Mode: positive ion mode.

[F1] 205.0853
mz=205.0842 int=100 <C12H13O3+ precursor>
mz=187.1102 int=13
mz=187.0742 int=14 <C12H11O2+>
mz=186.2137 int=6
mz=177.0898 int=15 <C11H13O2+>
mz=177.0531 int=12 <C10H9O3+>
mz=159.0786 int=10
mz=151.0756 int=6 <C9H11O2+>
mz=149.0946 int=11 <C10H13O+>
mz=145.1009 int=9
mz=142.1512 int=6
mz=121.1002 int=9 <C9H13+>
mz=114.8772 int=6
mz=113.0722 int=6
mz=100.9322 int=5
mz=91.0542 int=6 <C7H7+>
mz=77.9891 int=6
mz=76.9232 int=6
mz=75.0498 int=6
mz=66.0612 int=7
Identity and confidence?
Composition C12H13O3+; not identified further. Confidence 0.95. tR 11 s.

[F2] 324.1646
mz=307.1286 int=3
mz=307.0909 int=3
mz=306.1543 int=47 <C13H24NO7+>
mz=306.0999 int=5
mz=298.0857 int=3
mz=292.1380 int=100 <C12H22NO7+>
mz=288.1435 int=11 <C13H22NO6+>
mz=274.1273 int=31 <C12H20NO6+>
mz=269.7490 int=2
mz=260.1094 int=7
mz=256.1166 int=7 <C12H18NO5+>
mz=250.1445 int=2
mz=248.1465 int=2
mz=242.1013 int=6 <C11H16NO5+>
mz=230.1374 int=3
mz=224.0903 int=3
mz=204.1221 int=7 <C9H18NO4+>
mz=198.1115 int=3
mz=172.0961 int=5 <C8H14NO3+>
mz=169.0489 int=2
mz=167.0325 int=3
mz=160.0959 int=5 <C7H14NO3+>
mz=148.0958 int=3
mz=146.0799 int=5 <C6H12NO3+>
mz=144.1008 int=6 <C7H14NO2+>
mz=131.0693 int=4
mz=130.0857 int=39 <C6H12NO2+>
mz=116.0702 int=9 <C5H10NO2+>
mz=115.0379 int=3
mz=113.0589 int=2
mz=112.0754 int=3
mz=111.0435 int=3
mz=88.0748 int=3
mz=87.0432 int=4 <C4H7O2+>
mz=74.0594 int=3
What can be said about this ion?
Composition C13H26NO8+; not identified further. Class: Organooxygen compounds. Confidence 1.00. tR 51 s.

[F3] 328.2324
mz=310.1660 int=3
mz=310.1287 int=12
mz=310.0915 int=7
mz=300.1323 int=2
mz=296.1125 int=2
mz=293.1003 int=2
mz=292.1542 int=3
mz=292.1169 int=6
mz=292.0812 int=3
mz=283.1743 int=86 <C12H27O7+>
mz=282.1315 int=6
mz=282.0972 int=3
mz=278.1003 int=2
mz=268.1530 int=2
mz=268.1173 int=3
mz=265.1064 int=2
mz=264.1229 int=4
mz=264.0866 int=4
mz=250.1066 int=4
mz=246.1122 int=2
mz=239.1485 int=11 <C10H23O6+>
mz=222.1116 int=2
mz=221.1371 int=2
mz=220.0958 int=2
mz=204.1011 int=2
mz=195.1221 int=9 <C8H19O5+>
mz=194.0801 int=2
mz=184.1327 int=4
mz=177.1118 int=37 <C8H17O4+>
mz=151.0960 int=5 <C6H15O4+>
mz=145.0487 int=2
mz=133.0855 int=100 <C6H13O3+>
mz=107.0696 int=6 <C4H11O3+>
mz=89.0592 int=74 <C4H9O2+>
What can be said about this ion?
Ion C14H34NO7+, likely [M+NH4]+ of C14H30O7; structure open. Confidence 0.96. tR 159 s.

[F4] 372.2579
mz=355.1316 int=2
mz=354.1566 int=5
mz=354.1166 int=9
mz=344.1560 int=4
mz=344.1160 int=3
mz=340.1362 int=3
mz=340.0981 int=5
mz=337.1280 int=3
mz=336.1431 int=4
mz=336.1078 int=6
mz=327.1994 int=37 <C14H31O8+>
mz=326.1240 int=5
mz=322.1289 int=3
mz=322.0926 int=6
mz=319.1161 int=4
mz=312.1413 int=4
mz=312.1057 int=4
mz=309.0961 int=3
mz=308.1119 int=8
mz=304.0791 int=3
mz=294.1341 int=3
mz=294.0963 int=7
mz=291.0860 int=3
mz=290.1045 int=3
mz=283.1743 int=8 <C12H27O7+>
mz=280.1180 int=4
mz=276.1231 int=3
mz=276.0870 int=2
mz=266.1012 int=3
mz=248.0925 int=3
mz=239.1484 int=6 <C10H23O6+>
mz=177.1113 int=26 <C8H17O4+>
mz=151.0959 int=4
mz=133.0852 int=100 <C6H13O3+>
mz=107.0697 int=5 <C4H11O3+>
mz=89.0591 int=63 <C4H9O2+>
Best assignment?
Ion C16H38NO8+, likely [M+NH4]+ of C16H34O8; structure open. Class: Organooxygen compounds. Confidence 0.92. tR 177 s.
Possible structures for C16H34O8 [M+NH4]+ (probability): CCOCCOCCOCCOCCOCCOCCOCCO (20%) | other (80%)

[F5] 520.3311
mz=502.2078 int=3
mz=488.1707 int=3
mz=177.1115 int=22 <C8H17O4+ (*CCOCCOCCOCCO)>
mz=175.0966 int=3 <C8H15O4+>
mz=151.0965 int=2
mz=133.0854 int=100 <C6H13O3+ (*CCOCCOCCO)>
mz=131.0694 int=4 <C6H11O3+>
mz=107.0700 int=7
mz=89.0592 int=92 <C4H9O2+ (*CCOCCO)>
mz=87.0436 int=9 <C4H7O2+>
Annotation?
undecaethylene glycol, C22H46O12, [M+NH4]+, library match (level 2). SMILES OCCOCCOCCOCCOCCOCCOCCOCCOCCOCCOCCO. Belongs to Organic oxygen compounds / Organooxygen compounds. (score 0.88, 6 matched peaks). tR 229 s.

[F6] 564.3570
mz=546.2084 int=5
mz=532.1950 int=5
mz=468.1782 int=2
mz=396.1521 int=2
mz=221.1389 int=3
mz=177.1116 int=21 <C8H17O4+>
mz=175.0964 int=3 <C8H15O4+>
mz=151.0963 int=2
mz=133.0854 int=100 <C6H13O3+>
mz=131.0697 int=8 <C6H11O3+>
mz=107.0696 int=9
mz=89.0592 int=92 <C4H9O2+>
mz=87.0436 int=10 <C4H7O2+>
What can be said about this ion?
Formula C24H50O13, ion [M+NH4]+. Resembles dodecaethylene glycol (OCCOCCOCCOCCOCCOCCOCCOCCOCCOCCOCCOCCO) but not peak for peak; possibly an isomer. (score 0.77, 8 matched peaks). tR 233 s.

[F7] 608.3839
mz=576.1967 int=2
mz=221.1399 int=2
mz=177.1117 int=18 <C8H17O4+>
mz=175.0964 int=4
mz=133.0854 int=100 <C6H13O3+>
mz=131.0694 int=7
mz=107.0696 int=7
mz=89.0592 int=95 <C4H9O2+>
mz=87.0434 int=12 <C4H7O2+>
What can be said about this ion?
Level 3: C26H54O14 | [M+NH4]+ | HO-PEG13-OH or isomer | OCCOCCOCCOCCOCCOCCOCCOCCOCCOCCOCCOCCOCCO. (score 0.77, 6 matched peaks). tR 242 s.

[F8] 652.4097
mz=177.1115 int=20 <C8H17O4+>
mz=175.0964 int=3 <C8H15O4+>
mz=134.0887 int=6
mz=133.0854 int=97 <C6H13O3+>
mz=131.0698 int=6 <C6H11O3+>
mz=130.0857 int=3
mz=117.0904 int=3 <C6H13O2+>
mz=107.0698 int=7
mz=90.0624 int=3
mz=89.0592 int=100 <C4H9O2+>
mz=87.0436 int=14 <C4H7O2+>
Annotation?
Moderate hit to HO-PEG14-OH, C(COCCOCCOCCOCCOCCOCCOCCOCCO)OCCOCCOCCOCCOCCO; C28H58O15 as [M+NH4]+. The formula is firmer than the structure. tR 253 s.

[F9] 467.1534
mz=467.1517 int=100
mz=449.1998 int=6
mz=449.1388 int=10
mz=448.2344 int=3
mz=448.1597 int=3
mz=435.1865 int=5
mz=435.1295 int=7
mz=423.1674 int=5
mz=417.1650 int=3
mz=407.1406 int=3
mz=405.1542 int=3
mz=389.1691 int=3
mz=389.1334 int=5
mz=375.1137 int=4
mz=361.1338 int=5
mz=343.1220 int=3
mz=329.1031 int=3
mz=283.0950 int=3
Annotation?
No annotation. tR 257 s.

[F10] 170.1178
mz=170.1177 int=100 <C9H16NO2+ precursor>
mz=155.0852 int=2
mz=153.0905 int=27 <C9H13O2+>
mz=152.1064 int=19 <C9H14NO+>
mz=143.1060 int=3 <C8H15O2+>
mz=142.1222 int=50 <C8H16NO+>
mz=135.0800 int=34 <C9H11O+>
mz=125.0956 int=55 <C8H13O+>
mz=124.1116 int=22 <C8H14N+>
mz=117.0694 int=2
mz=111.0796 int=2
mz=109.1007 int=5 <C8H13+>
mz=107.0850 int=40 <C8H11+>
mz=100.1116 int=3 <C6H14N+>
mz=100.0752 int=2 <C5H10NO+>
mz=97.1007 int=33 <C7H13+>
mz=93.0694 int=7 <C7H9+>
mz=91.0534 int=1
mz=86.0594 int=3 <C4H8NO+>
mz=83.0850 int=12 <C6H11+>
mz=81.0694 int=2 <C6H9+>
mz=79.0538 int=6 <C6H7+>
mz=69.0697 int=1
mz=69.0332 int=2
mz=67.0539 int=4 <C5H7+>
mz=55.0542 int=2
What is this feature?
Composition C9H16NO2+; not identified further. Confidence 1.00. tR 299 s.
Possible structures for C9H17NO3 [M+H-H2O]+ (probability): 9-amino-9-oxononanoic acid, NC(=O)CCCCCCCC(=O)O (10%) | other (90%)

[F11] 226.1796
mz=226.1795 int=100 <C13H24NO2+ precursor>
mz=209.1530 int=3 <C13H21O2+>
mz=208.1689 int=10 <C13H22NO+>
mz=198.1847 int=14 <C12H24NO+>
mz=191.1426 int=2 <C13H19O+>
mz=190.1585 int=3 <C13H20N+>
mz=181.1582 int=13 <C12H21O+>
mz=180.1742 int=43 <C12H22N+>
mz=173.1321 int=7 <C13H17+>
mz=163.1477 int=26 <C12H19+>
mz=149.1320 int=1
mz=142.1221 int=1
mz=138.1273 int=3 <C9H16N+>
mz=135.1165 int=2
mz=131.0852 int=1
mz=128.1067 int=2 <C7H14NO+>
mz=125.0958 int=2 <C8H13O+>
mz=124.1117 int=3 <C8H14N+>
mz=123.1164 int=1
mz=121.1008 int=5 <C9H13+>
mz=114.0909 int=3 <C6H12NO+>
mz=111.0800 int=3 <C7H11O+>
mz=110.0961 int=1
mz=109.1008 int=2
mz=107.0851 int=5 <C8H11+>
mz=100.0752 int=2 <C5H10NO+>
mz=97.1007 int=5 <C7H13+>
mz=97.0643 int=2 <C6H9O+>
mz=95.0851 int=6 <C7H11+>
mz=93.0694 int=2 <C7H9+>
mz=86.0596 int=1
mz=83.0851 int=6 <C6H11+>
mz=81.0694 int=6 <C6H9+>
mz=69.0696 int=1
mz=67.0538 int=1
Identity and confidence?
Composition C13H24NO2+; not identified further. Confidence 1.00. tR 392 s.

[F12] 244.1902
mz=227.1630 int=4
mz=226.1792 int=100 <C13H24NO2+>
mz=208.1685 int=5 <C13H22NO+>
mz=198.1844 int=8 <C12H24NO+>
mz=181.1580 int=7 <C12H21O+>
mz=180.1740 int=17 <C12H22N+>
mz=173.1318 int=3
mz=163.1474 int=10 <C12H19+>
Annotation?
Ion C13H26NO3+, likely [M+H]+ of C13H25NO3; structure open. Class: Fatty Acyls. Confidence 0.96. tR 392 s.
Possible structures for C13H25NO3 [M+H]+ (probability): 13-amino-13-oxotridecanoic acid, NC(=O)CCCCCCCCCCCC(=O)O (in silico) (21%) | other (79%)

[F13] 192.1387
mz=192.1376 int=100 <C12H18NO+ precursor>
mz=119.0486 int=27 <C8H7O+>
mz=100.0752 int=2 <C5H10NO+>
What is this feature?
Composition C12H18NO+; not identified further. Class: Benzene and substituted derivatives. Confidence 1.00. tR 416 s.

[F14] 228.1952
mz=228.1954 int=46 <C13H26NO2+ precursor>
mz=226.0782 int=6
mz=211.1683 int=19 <C13H23O2+>
mz=210.1846 int=73 <C13H24NO+>
mz=193.1581 int=46 <C13H21O+>
mz=175.1475 int=100 <C13H19+>
mz=165.1629 int=5 <C12H21+>
mz=155.1059 int=5 <C9H15O2+>
mz=151.1473 int=13 <C11H19+>
mz=151.1109 int=6 <C10H15O+>
mz=149.1318 int=9 <C11H17+>
mz=147.1165 int=11 <C11H15+>
mz=141.0902 int=4
mz=137.0960 int=12
mz=135.1165 int=7 <C10H15+>
mz=133.1007 int=19 <C10H13+>
mz=129.0902 int=6 <C7H13O2+>
mz=125.0956 int=4 <C8H13O+>
mz=123.1164 int=7 <C9H15+>
mz=123.0796 int=5 <C8H11O+>
mz=121.1005 int=4 <C9H13+>
mz=119.0851 int=11 <C9H11+>
mz=111.1166 int=6 <C8H15+>
mz=111.0799 int=13 <C7H11O+>
mz=109.1007 int=50 <C8H13+>
mz=107.0844 int=5 <C8H11+>
mz=97.1007 int=22 <C7H13+>
mz=97.0644 int=6 <C6H9O+>
mz=95.0850 int=55 <C7H11+>
mz=93.0693 int=7 <C7H9+>
mz=85.0639 int=4 <C5H9O+>
mz=83.0850 int=20 <C6H11+>
mz=81.0694 int=17 <C6H9+>
mz=71.0488 int=3
mz=69.0694 int=7 <C5H9+>
mz=67.0536 int=6 <C5H7+>
Identity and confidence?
Composition C13H26NO2+; not identified further. Class: Fatty Acyls. Confidence 1.00. tR 439 s.

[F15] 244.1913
mz=213.1479 int=3
mz=212.1638 int=100 <C12H22NO2+>
mz=199.1687 int=2
mz=195.1376 int=3
mz=194.1532 int=4
mz=184.1689 int=7 <C11H22NO+>
mz=177.1267 int=4
mz=167.1425 int=13 <C11H19O+>
mz=166.1585 int=8 <C11H20N+>
mz=159.1165 int=3
mz=149.1320 int=16 <C11H17+>
Identity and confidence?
Ion C13H26NO3+, likely [M+H]+ of C13H25NO3; structure open. Class: Fatty Acyls. Confidence 0.98. tR 441 s.

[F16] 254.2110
mz=254.2107 int=100 <C15H28NO2+ precursor>
mz=237.1834 int=2 <C15H25O2+>
mz=236.1994 int=6 <C15H26NO+>
mz=226.2158 int=16 <C14H28NO+>
mz=219.1728 int=2 <C15H23O+>
mz=218.1895 int=7 <C15H24N+>
mz=209.1890 int=14 <C14H25O+>
mz=208.2052 int=34 <C14H26N+>
mz=206.0141 int=2
mz=201.1636 int=4 <C15H21+>
mz=191.1787 int=19 <C14H23+>
mz=182.0147 int=9
mz=166.1584 int=8 <C11H20N+>
mz=158.0136 int=2
mz=152.1429 int=13 <C10H18N+>
mz=149.1319 int=4 <C11H17+>
mz=142.1210 int=2
mz=138.1273 int=8 <C9H16N+>
mz=135.1165 int=10 <C10H15+>
mz=128.1059 int=2 <C7H14NO+>
mz=125.0946 int=2 <C8H13O+>
mz=124.1115 int=4 <C8H14N+>
mz=123.1163 int=3 <C9H15+>
mz=121.1007 int=8 <C9H13+>
mz=114.0902 int=2 <C6H12NO+>
mz=111.1163 int=3 <C8H15+>
mz=109.1007 int=12 <C8H13+>
mz=100.0748 int=2 <C5H10NO+>
mz=97.1006 int=3 <C7H13+>
mz=97.0640 int=2 <C6H9O+>
mz=95.0851 int=12 <C7H11+>
mz=85.1003 int=2 <C6H13+>
mz=83.0849 int=4 <C6H11+>
mz=81.0693 int=5 <C6H9+>
mz=69.0694 int=3 <C5H9+>
mz=67.0539 int=2 <C5H7+>
What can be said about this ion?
Composition C15H28NO2+; not identified further. Confidence 0.96. tR 469 s.

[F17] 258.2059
mz=227.1832 int=3
mz=227.1635 int=3
mz=226.1795 int=100 <C13H24NO2+>
mz=213.1844 int=2
mz=209.1531 int=3
mz=208.1690 int=6 <C13H22NO+>
mz=198.1847 int=7 <C12H24NO+>
mz=191.1426 int=2
mz=181.1582 int=12 <C12H21O+>
mz=180.1742 int=12 <C12H22N+>
mz=173.1320 int=7 <C13H17+>
mz=163.1477 int=16 <C12H19+>
mz=81.0695 int=2
What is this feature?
Ion C14H28NO3+, likely [M+H]+ of C14H27NO3; structure open. Class: Fatty Acyls. Confidence 0.97. tR 484 s.
Possible structures for C14H27NO3 [M+H]+ (probability): COC(=O)CCCCCCCCCCCC(N)=O (in silico) (9%) | 14-amino-14-oxotetradecanoic acid, NC(=O)CCCCCCCCCCCCC(=O)O (in silico) (3%) | other (88%)

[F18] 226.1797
mz=226.1793 int=100 <C13H24NO2+ precursor>
mz=209.1534 int=2 <C13H21O2+>
mz=208.1687 int=5 <C13H22NO+>
mz=198.1846 int=14 <C12H24NO+>
mz=191.1440 int=2
mz=190.1586 int=2 <C13H20N+>
mz=181.1581 int=13 <C12H21O+>
mz=180.1741 int=41 <C12H22N+>
mz=173.1318 int=6 <C13H17+>
mz=163.1476 int=23 <C12H19+>
mz=138.1274 int=3 <C9H16N+>
mz=128.1062 int=2 <C7H14NO+>
mz=125.0960 int=2 <C8H13O+>
mz=124.1114 int=2 <C8H14N+>
mz=121.1010 int=3 <C9H13+>
mz=114.0910 int=3 <C6H12NO+>
mz=111.0800 int=3 <C7H11O+>
mz=107.0851 int=4 <C8H11+>
mz=97.1008 int=3 <C7H13+>
mz=95.0849 int=4 <C7H11+>
mz=83.0851 int=5 <C6H11+>
mz=81.0694 int=5 <C6H9+>
Which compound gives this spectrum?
Composition C13H24NO2+; not identified further. Confidence 1.00. tR 486 s.

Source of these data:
Source given for the study: environmental samples
Mass spectrometer: Q Exactive
Study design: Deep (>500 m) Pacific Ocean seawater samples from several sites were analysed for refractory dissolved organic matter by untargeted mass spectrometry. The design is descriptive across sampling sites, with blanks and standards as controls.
Setting: Eastern Tropical North Pacific, deep water (>500 m)
Material: deep seawater dissolved organic matter
Data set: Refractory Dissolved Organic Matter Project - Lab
